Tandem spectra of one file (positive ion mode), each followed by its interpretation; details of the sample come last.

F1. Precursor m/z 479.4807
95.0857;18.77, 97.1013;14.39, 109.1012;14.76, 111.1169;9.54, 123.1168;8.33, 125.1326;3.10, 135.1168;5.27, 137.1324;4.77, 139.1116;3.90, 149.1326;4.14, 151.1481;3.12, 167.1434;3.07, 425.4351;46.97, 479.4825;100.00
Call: Tentative composition C32H63O2+. Confidence 0.58. Elutes at 67.9 min.
Assigned peaks: m/z 95.0857 C7H11+; m/z 97.1013 C7H13+; m/z 109.1012 C8H13+; m/z 111.1169 C8H15+; m/z 123.1168 C9H15+; m/z 125.1326 C9H17+; m/z 135.1168 C10H15+; m/z 137.1324 C10H17+; m/z 139.1116 C9H15O+; m/z 149.1326 C11H17+; m/z 151.1481 C11H19+; m/z 167.1434 C11H19O+; m/z 425.4351 C28H57O2+; m/z 479.4825 C32H63O2+ precursor

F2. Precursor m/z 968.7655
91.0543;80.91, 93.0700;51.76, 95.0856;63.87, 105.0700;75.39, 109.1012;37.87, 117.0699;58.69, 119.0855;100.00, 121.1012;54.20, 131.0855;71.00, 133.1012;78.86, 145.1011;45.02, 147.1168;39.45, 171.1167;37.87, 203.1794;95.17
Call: Lipid: TG 60:12 (C63H98O6, [M+NH4]+). Elutes at 68.7 min.
Assigned peaks: m/z 91.0543 C7H7+; m/z 93.0700 C7H9+; m/z 95.0856 C7H11+; m/z 105.0700 C8H9+; m/z 109.1012 C8H13+; m/z 117.0699 C9H9+; m/z 119.0855 C9H11+; m/z 121.1012 C9H13+; m/z 131.0855 C10H11+; m/z 133.1012 C10H13+; m/z 145.1011 C11H13+; m/z 147.1168 C11H15+; m/z 171.1167 C13H15+; m/z 203.1794 C15H23+

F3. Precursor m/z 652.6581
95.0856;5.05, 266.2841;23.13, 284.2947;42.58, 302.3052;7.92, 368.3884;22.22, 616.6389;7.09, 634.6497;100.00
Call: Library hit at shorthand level: Cer 42:0;O2 | C42H85NO3 | [M+H]+. (ceramide). Elutes at 66.2 min.
Assigned peaks: m/z 95.0856 C7H11+; m/z 266.2841 C18H36N+; m/z 284.2947 C18H38NO+; m/z 302.3052 C18H40NO2+; m/z 368.3884 C24H50NO+; m/z 616.6389 C42H82NO+; m/z 634.6497 C42H84NO2+

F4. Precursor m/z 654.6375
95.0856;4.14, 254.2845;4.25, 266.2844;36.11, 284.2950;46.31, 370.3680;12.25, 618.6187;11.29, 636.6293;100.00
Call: C41H84NO4+; most likely C41H83NO4 as [M+H]+. No structure assigned. Class: Sphingolipids. Confidence 1.00. Elutes at 62.3 min.
Assigned peaks: m/z 95.0856 C7H11+; m/z 254.2845 C17H36N+; m/z 266.2844 C18H36N+; m/z 284.2950 C18H38NO+; m/z 370.3680 C23H48NO2+; m/z 618.6187 C41H80NO2+; m/z 636.6293 C41H82NO3+

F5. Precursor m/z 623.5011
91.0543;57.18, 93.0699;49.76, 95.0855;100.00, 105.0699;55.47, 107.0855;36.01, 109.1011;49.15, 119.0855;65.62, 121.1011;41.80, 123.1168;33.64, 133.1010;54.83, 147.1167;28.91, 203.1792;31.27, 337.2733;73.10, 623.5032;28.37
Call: C41H67O4+; most likely C41H68O5 as [M+H-H2O]+. No structure assigned. Class: Glycerolipids. Confidence 0.93. Elutes at 65.3 min.
Assigned peaks: m/z 91.0543 C7H7+; m/z 93.0699 C7H9+; m/z 95.0855 C7H11+; m/z 105.0699 C8H9+; m/z 107.0855 C8H11+; m/z 109.1011 C8H13+; m/z 119.0855 C9H11+; m/z 121.1011 C9H13+; m/z 123.1168 C9H15+; m/z 133.1010 C10H13+; m/z 147.1167 C11H15+; m/z 203.1792 C15H23+; m/z 337.2733 C21H37O3+; m/z 623.5032 C41H67O4+ precursor

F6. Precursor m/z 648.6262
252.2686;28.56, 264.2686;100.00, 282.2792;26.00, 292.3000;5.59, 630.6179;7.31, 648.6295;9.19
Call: Cer 18:1;O2/24:1, C42H81NO3, [M+H]+; ceramide by its class-specific fragments. Double-bond positions are not determined. Elutes at 62.5 min.
Assigned peaks: m/z 252.2686 C17H34N+; m/z 264.2686 C18H34N+; m/z 282.2792 C18H36NO+; m/z 292.3000 C20H38N+; m/z 630.6179 C42H80NO2+; m/z 648.6295 C42H82NO3+ precursor

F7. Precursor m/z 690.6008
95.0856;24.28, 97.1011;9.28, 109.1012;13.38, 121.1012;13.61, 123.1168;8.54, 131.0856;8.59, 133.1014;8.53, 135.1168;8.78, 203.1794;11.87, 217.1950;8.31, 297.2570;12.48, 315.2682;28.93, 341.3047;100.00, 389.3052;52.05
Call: Level 3: DG 18:0_22:4 | C43H76O5 | [M+NH4]+. Double-bond positions are not determined. Elutes at 63.0 min.
Assigned peaks: m/z 95.0856 C7H11+; m/z 97.1011 C7H13+; m/z 109.1012 C8H13+; m/z 121.1012 C9H13+; m/z 123.1168 C9H15+; m/z 131.0856 C10H11+; m/z 133.1014 C10H13+; m/z 135.1168 C10H15+; m/z 203.1794 C15H23+; m/z 217.1950 C16H25+; m/z 297.2570 C22H33+; m/z 315.2682 C22H35O+; m/z 341.3047 C21H41O3+; m/z 389.3052 C25H41O3+

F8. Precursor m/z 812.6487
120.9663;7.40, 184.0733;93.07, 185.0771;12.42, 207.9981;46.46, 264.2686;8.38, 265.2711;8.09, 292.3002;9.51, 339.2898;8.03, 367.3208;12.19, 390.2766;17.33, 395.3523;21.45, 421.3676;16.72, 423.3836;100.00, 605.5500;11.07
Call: Ion formula C47H91NO7P+; adduct and structure open. Class: Glycerophospholipids. Confidence 0.97. Elutes at 64.3 min.
Assigned peaks: m/z 184.0733 C5H15NO4P+; m/z 264.2686 C18H34N+; m/z 292.3002 C20H38N+; m/z 339.2898 C21H39O3+; m/z 367.3208 C23H43O3+; m/z 390.2766 C20H41NO4P+; m/z 395.3523 C25H47O3+; m/z 421.3676 C27H49O3+; m/z 423.3836 C27H51O3+; m/z 605.5500 C39H73O4+

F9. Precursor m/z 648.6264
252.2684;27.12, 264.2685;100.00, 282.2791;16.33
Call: Head-group and chain ions give ceramide: Cer 18:1;O2/24:1, C42H81NO3, [M+H]+. Elutes at 64.6 min.
Assigned peaks: m/z 252.2684 C17H34N+; m/z 264.2685 C18H34N+; m/z 282.2791 C18H36NO+

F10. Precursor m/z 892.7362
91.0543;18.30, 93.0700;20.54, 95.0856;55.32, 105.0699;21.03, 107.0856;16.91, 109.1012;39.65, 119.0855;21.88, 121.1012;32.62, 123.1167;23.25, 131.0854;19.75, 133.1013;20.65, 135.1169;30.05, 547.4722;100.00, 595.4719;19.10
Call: Level 3: TG 54:8 | C57H94O6 | [M+NH4]+. Elutes at 68.6 min.
Assigned peaks: m/z 91.0543 C7H7+; m/z 93.0700 C7H9+; m/z 95.0856 C7H11+; m/z 105.0699 C8H9+; m/z 107.0856 C8H11+; m/z 109.1012 C8H13+; m/z 119.0855 C9H11+; m/z 121.1012 C9H13+; m/z 123.1167 C9H15+; m/z 131.0854 C10H11+; m/z 133.1013 C10H13+; m/z 135.1169 C10H15+; m/z 547.4722 C35H63O4+; m/z 595.4719 C39H63O4+

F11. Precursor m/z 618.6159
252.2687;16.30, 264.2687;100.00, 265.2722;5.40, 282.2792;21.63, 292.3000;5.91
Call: Fragments are those of a ceramide. Mass fits Cer 18:1;O2/23:0, C41H81NO3, as [M+H-H2O]+. Elutes at 64.7 min.
Assigned peaks: m/z 252.2687 C17H34N+; m/z 264.2687 C18H34N+; m/z 282.2792 C18H36NO+; m/z 292.3000 C20H38N+

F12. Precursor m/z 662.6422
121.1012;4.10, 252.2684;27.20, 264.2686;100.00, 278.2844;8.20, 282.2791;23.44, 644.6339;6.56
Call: Lipid: Cer 18:1;O2/25:1 (C43H83NO3, [M+H]+). Elutes at 63.7 min.
Assigned peaks: m/z 121.1012 C9H13+; m/z 252.2684 C17H34N+; m/z 264.2686 C18H34N+; m/z 278.2844 C19H36N+; m/z 282.2791 C18H36NO+; m/z 644.6339 C43H82NO2+

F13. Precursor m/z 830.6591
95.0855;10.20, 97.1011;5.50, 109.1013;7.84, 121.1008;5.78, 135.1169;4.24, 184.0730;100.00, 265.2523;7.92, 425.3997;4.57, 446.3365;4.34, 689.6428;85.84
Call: Ion formula C47H93NO8P+; adduct and structure open. Class: Glycerophospholipids. Confidence 0.97. Elutes at 65.2 min.
Assigned peaks: m/z 95.0855 C7H11+; m/z 97.1011 C7H13+; m/z 109.1013 C8H13+; m/z 121.1008 C9H13+; m/z 135.1169 C10H15+; m/z 184.0730 C5H15NO4P+; m/z 265.2523 C18H33O+; m/z 425.3997 C27H53O3+; m/z 689.6428 C45H85O4+

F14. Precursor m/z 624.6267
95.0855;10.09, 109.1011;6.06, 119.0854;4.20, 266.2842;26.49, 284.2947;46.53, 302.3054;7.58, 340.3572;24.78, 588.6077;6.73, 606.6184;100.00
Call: C40H82NO3+; most likely C40H81NO3 as [M+H]+. No structure assigned. Class: Sphingolipids. Confidence 0.98. Elutes at 64.5 min.
Assigned peaks: m/z 95.0855 C7H11+; m/z 109.1011 C8H13+; m/z 119.0854 C9H11+; m/z 266.2842 C18H36N+; m/z 284.2947 C18H38NO+; m/z 302.3054 C18H40NO2+; m/z 340.3572 C22H46NO+; m/z 588.6077 C40H78NO+; m/z 606.6184 C40H80NO2+

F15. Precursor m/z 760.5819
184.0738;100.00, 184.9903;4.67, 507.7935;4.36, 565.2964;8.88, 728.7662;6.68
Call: PC 34:1, C42H82NO8P, [M+H]+; phosphatidylcholine by its class-specific fragments. Sum composition; the individual chains are not resolved. Elutes at 67.5 min.
Assigned peaks: m/z 184.0738 C5H15NO4P+

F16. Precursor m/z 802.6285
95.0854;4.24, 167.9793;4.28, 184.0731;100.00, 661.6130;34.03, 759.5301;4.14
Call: Ion formula C45H89NO8P+; adduct and structure open. Class: Glycerophospholipids. Confidence 0.99. Elutes at 63.0 min.
Assigned peaks: m/z 95.0854 C7H11+; m/z 184.0731 C5H15NO4P+; m/z 661.6130 C43H81O4+

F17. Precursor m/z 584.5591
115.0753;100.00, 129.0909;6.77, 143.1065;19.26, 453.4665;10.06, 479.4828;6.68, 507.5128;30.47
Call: Tentative composition C36H74NO4+. Confidence 0.73. Elutes at 67.3 min.
Assigned peaks: m/z 115.0753 C6H11O2+; m/z 129.0909 C7H13O2+; m/z 143.1065 C8H15O2+; m/z 453.4665 C30H61O2+; m/z 479.4828 C32H63O2+; m/z 507.5128 C34H67O2+

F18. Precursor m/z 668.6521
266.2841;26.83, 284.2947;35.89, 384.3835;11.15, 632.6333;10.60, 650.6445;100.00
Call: C42H86NO4+; most likely C42H85NO4 as [M+H]+. No structure assigned. Class: Sphingolipids. Confidence 1.00. Elutes at 63.4 min.
Assigned peaks: m/z 266.2841 C18H36N+; m/z 284.2947 C18H38NO+; m/z 384.3835 C24H50NO2+; m/z 632.6333 C42H82NO2+; m/z 650.6445 C42H84NO3+

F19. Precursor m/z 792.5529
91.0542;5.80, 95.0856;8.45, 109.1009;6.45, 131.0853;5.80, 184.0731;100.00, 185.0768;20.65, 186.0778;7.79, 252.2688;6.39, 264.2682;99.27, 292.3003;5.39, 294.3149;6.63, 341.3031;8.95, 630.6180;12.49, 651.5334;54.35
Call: Ion formula C45H79NO8P+; adduct and structure open. Class: Glycerophospholipids. Confidence 1.00. Elutes at 62.9 min.
Assigned peaks: m/z 91.0542 C7H7+; m/z 95.0856 C7H11+; m/z 109.1009 C8H13+; m/z 131.0853 C10H11+; m/z 184.0731 C5H15NO4P+; m/z 252.2688 C17H34N+; m/z 264.2682 C18H34N+; m/z 292.3003 C20H38N+; m/z 294.3149 C20H40N+

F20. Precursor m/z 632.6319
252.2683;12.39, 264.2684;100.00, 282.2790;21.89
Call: Level 3: Cer 18:1;O2/24:0 | C42H83NO3 | [M+H-H2O]+. Elutes at 63.2 min.
Assigned peaks: m/z 252.2683 C17H34N+; m/z 264.2684 C18H34N+; m/z 282.2790 C18H36NO+

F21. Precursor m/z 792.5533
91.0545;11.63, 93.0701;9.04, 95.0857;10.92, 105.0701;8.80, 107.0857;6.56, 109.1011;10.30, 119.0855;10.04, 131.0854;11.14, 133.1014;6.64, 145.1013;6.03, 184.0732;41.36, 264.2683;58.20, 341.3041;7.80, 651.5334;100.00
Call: Ion formula C45H79NO8P+; adduct and structure open. Confidence 1.00. Elutes at 64.0 min.
Assigned peaks: m/z 91.0545 C7H7+; m/z 93.0701 C7H9+; m/z 95.0857 C7H11+; m/z 105.0701 C8H9+; m/z 107.0857 C8H11+; m/z 109.1011 C8H13+; m/z 119.0855 C9H11+; m/z 131.0854 C10H11+; m/z 133.1014 C10H13+; m/z 145.1013 C11H13+; m/z 184.0732 C5H15NO4P+; m/z 264.2683 C18H34N+; m/z 341.3041 C21H41O3+; m/z 651.5334 C43H71O4+

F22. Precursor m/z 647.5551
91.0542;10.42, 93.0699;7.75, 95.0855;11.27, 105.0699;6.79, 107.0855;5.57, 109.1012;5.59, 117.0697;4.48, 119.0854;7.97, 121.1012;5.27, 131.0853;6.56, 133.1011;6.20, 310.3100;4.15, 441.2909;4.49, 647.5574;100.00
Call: Ion formula C39H76NaO5+; adduct and structure open. Confidence 0.91. Elutes at 65.2 min.
Assigned peaks: m/z 91.0542 C7H7+; m/z 93.0699 C7H9+; m/z 95.0855 C7H11+; m/z 105.0699 C8H9+; m/z 107.0855 C8H11+; m/z 109.1012 C8H13+; m/z 117.0697 C9H9+; m/z 119.0854 C9H11+; m/z 121.1012 C9H13+; m/z 131.0853 C10H11+; m/z 133.1011 C10H13+; m/z 647.5574 C39H76NaO5+ precursor

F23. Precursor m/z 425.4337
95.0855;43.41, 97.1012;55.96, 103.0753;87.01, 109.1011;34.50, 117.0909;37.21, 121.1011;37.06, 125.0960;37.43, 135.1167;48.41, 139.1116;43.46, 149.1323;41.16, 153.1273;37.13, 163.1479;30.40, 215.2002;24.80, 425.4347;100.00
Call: Ion formula C28H57O2+; adduct and structure open. Confidence 0.98. Elutes at 63.6 min.
Assigned peaks: m/z 95.0855 C7H11+; m/z 97.1012 C7H13+; m/z 103.0753 C5H11O2+; m/z 109.1011 C8H13+; m/z 117.0909 C6H13O2+; m/z 121.1011 C9H13+; m/z 125.0960 C8H13O+; m/z 135.1167 C10H15+; m/z 139.1116 C9H15O+; m/z 149.1323 C11H17+; m/z 153.1273 C10H17O+; m/z 163.1479 C12H19+; m/z 215.2002 C13H27O2+; m/z 425.4347 C28H57O2+ precursor

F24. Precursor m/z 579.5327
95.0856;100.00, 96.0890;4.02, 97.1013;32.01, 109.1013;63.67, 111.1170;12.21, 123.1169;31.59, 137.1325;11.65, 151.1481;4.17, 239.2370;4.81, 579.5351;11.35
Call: Ion formula C37H71O4+; adduct and structure open. Class: Glycerolipids. Confidence 1.00. Elutes at 63.1 min.
Assigned peaks: m/z 95.0856 C7H11+; m/z 97.1013 C7H13+; m/z 109.1013 C8H13+; m/z 111.1170 C8H15+; m/z 123.1169 C9H15+; m/z 137.1325 C10H17+; m/z 151.1481 C11H19+; m/z 239.2370 C16H31O+; m/z 579.5351 C37H71O4+ precursor

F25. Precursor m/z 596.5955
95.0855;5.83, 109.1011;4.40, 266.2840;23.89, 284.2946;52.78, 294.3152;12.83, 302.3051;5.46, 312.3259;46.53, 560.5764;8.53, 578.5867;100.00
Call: C38H77NO3, seen as [M+H]+: Cer 38:0;O2. Belongs to ceramide. Elutes at 62.3 min.
Assigned peaks: m/z 95.0855 C7H11+; m/z 109.1011 C8H13+; m/z 266.2840 C18H36N+; m/z 284.2946 C18H38NO+; m/z 294.3152 C20H40N+; m/z 302.3051 C18H40NO2+; m/z 312.3259 C20H42NO+; m/z 560.5764 C38H74NO+; m/z 578.5867 C38H76NO2+

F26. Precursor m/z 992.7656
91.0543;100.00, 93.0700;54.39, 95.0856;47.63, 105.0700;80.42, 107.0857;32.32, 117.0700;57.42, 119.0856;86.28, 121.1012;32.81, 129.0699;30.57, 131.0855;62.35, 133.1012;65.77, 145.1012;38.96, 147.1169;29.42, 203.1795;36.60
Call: C65H102NO6+; most likely C65H98O6 as [M+NH4]+. No structure assigned. Class: Glycerolipids. Confidence 0.94. Elutes at 68.3 min.
Assigned peaks: m/z 91.0543 C7H7+; m/z 93.0700 C7H9+; m/z 95.0856 C7H11+; m/z 105.0700 C8H9+; m/z 107.0857 C8H11+; m/z 117.0700 C9H9+; m/z 119.0856 C9H11+; m/z 121.1012 C9H13+; m/z 129.0699 C10H9+; m/z 131.0855 C10H11+; m/z 133.1012 C10H13+; m/z 145.1012 C11H13+; m/z 147.1169 C11H15+; m/z 203.1795 C15H23+

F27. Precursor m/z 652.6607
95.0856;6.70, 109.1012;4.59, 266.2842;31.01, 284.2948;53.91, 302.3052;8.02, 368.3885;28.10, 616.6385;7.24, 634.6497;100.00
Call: Cer 42:0;O2, C42H85NO3, [M+H]+ (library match). Elutes at 63.9 min.
Assigned peaks: m/z 95.0856 C7H11+; m/z 109.1012 C8H13+; m/z 266.2842 C18H36N+; m/z 284.2948 C18H38NO+; m/z 302.3052 C18H40NO2+; m/z 368.3885 C24H50NO+; m/z 616.6385 C42H82NO+; m/z 634.6497 C42H84NO2+

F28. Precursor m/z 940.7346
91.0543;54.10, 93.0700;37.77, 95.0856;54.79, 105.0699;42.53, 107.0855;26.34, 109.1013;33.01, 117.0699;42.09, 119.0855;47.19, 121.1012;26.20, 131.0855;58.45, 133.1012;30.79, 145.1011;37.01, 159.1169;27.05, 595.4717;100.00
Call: Level 3: TG 58:12 | C61H94O6 | [M+NH4]+. Elutes at 67.9 min.
Assigned peaks: m/z 91.0543 C7H7+; m/z 93.0700 C7H9+; m/z 95.0856 C7H11+; m/z 105.0699 C8H9+; m/z 107.0855 C8H11+; m/z 109.1013 C8H13+; m/z 117.0699 C9H9+; m/z 119.0855 C9H11+; m/z 121.1012 C9H13+; m/z 131.0855 C10H11+; m/z 133.1012 C10H13+; m/z 145.1011 C11H13+; m/z 159.1169 C12H15+; m/z 595.4717 C39H63O4+

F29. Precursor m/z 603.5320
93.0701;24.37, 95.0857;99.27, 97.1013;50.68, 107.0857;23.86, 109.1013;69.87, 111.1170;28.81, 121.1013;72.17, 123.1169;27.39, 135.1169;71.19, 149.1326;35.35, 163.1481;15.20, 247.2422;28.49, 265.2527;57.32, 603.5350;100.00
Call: C39H71O4+; most likely C39H72O5 as [M+H-H2O]+. No structure assigned. Class: Glycerolipids. Confidence 0.96. Elutes at 66.5 min.
Assigned peaks: m/z 93.0701 C7H9+; m/z 95.0857 C7H11+; m/z 97.1013 C7H13+; m/z 107.0857 C8H11+; m/z 109.1013 C8H13+; m/z 111.1170 C8H15+; m/z 121.1013 C9H13+; m/z 123.1169 C9H15+; m/z 135.1169 C10H15+; m/z 149.1326 C11H17+; m/z 163.1481 C12H19+; m/z 247.2422 C18H31+; m/z 265.2527 C18H33O+; m/z 603.5350 C39H71O4+ precursor

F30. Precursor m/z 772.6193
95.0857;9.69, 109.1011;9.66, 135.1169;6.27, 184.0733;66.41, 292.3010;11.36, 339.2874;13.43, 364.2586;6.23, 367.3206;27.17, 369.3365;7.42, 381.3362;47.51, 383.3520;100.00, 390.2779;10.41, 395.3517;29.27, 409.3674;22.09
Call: Level 3: PC O-36:2 | C44H86NO7P | [M+H]+. Elutes at 63.5 min.
Assigned peaks: m/z 95.0857 C7H11+; m/z 109.1011 C8H13+; m/z 135.1169 C10H15+; m/z 184.0733 C5H15NO4P+; m/z 292.3010 C20H38N+; m/z 367.3206 C23H43O3+; m/z 369.3365 C23H45O3+; m/z 381.3362 C24H45O3+; m/z 383.3520 C24H47O3+; m/z 395.3517 C25H47O3+; m/z 409.3674 C26H49O3+

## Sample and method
Source: Mus musculus
Mass spectrometer: LTQ Orbitrap Velos
Study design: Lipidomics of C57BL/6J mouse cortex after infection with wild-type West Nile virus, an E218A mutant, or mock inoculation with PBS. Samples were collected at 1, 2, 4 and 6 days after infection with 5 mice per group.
Sample metadata: method: LC-MS/MS lipidomics, positive mode, C18 150 mm; strain: C57BL/6J; time: 2 days; material: brain cortex; treatment: West Nile virus E218A mutant; extract: MPLEx chloroform/methanol, lipid phase
Title: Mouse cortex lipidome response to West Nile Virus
Tags: omics, lipidomics, WNV
